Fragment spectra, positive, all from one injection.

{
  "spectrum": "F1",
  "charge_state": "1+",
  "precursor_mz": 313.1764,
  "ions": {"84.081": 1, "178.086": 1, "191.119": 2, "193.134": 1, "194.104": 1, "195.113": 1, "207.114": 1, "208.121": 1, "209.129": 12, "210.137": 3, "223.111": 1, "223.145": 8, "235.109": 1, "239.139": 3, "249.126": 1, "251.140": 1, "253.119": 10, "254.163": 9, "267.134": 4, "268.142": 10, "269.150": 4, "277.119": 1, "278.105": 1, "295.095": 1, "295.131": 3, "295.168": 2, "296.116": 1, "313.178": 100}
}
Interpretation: Fragment formulas: 267.134 C13H19N2O4+, 253.119 C12H17N2O4+, 223.145 C12H19N2O2+, 209.129 C11H17N2O2+. Ion formula probably C15H25N2O5+. Confidence 0.75. Observed at 41 s.

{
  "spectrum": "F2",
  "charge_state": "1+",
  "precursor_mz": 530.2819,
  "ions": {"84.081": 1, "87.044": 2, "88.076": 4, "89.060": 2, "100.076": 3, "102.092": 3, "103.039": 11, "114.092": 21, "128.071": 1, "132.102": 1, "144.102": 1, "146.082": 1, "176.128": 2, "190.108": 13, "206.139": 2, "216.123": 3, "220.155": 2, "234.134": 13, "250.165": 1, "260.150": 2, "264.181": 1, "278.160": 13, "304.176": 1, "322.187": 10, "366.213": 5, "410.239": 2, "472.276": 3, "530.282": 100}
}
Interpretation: Fragments: 234.134 C10H20NO5+, 114.092 C6H12NO+. Ion formula probably C22H44NO13+. Confidence 0.84. Observed at 43 s.

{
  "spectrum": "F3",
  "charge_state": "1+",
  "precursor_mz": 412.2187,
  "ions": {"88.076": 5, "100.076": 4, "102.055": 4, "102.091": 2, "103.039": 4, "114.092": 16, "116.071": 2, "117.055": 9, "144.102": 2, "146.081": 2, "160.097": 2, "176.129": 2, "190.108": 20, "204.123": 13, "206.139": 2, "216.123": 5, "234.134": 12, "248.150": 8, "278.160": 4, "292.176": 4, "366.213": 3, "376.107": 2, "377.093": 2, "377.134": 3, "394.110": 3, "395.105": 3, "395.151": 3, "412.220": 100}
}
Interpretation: Fragment formulas: 190.108 C8H16NO4+, 114.092 C6H12NO+. Composition C17H34NO10+; not identified further. Class: Carboxylic acids and derivatives. Confidence 0.96. Observed at 44 s.

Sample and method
Source given for the study: environmental samples
MS platform: Q Exactive
Study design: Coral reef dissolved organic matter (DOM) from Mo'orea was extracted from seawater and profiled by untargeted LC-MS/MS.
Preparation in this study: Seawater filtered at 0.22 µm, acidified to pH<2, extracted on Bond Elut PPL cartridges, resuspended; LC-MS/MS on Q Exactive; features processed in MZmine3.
Method: Q Exactive LC-MS/MS, PPL extract
Setting: coral reef, Mo'orea
Material: seawater DOM (PPL extract)
Study: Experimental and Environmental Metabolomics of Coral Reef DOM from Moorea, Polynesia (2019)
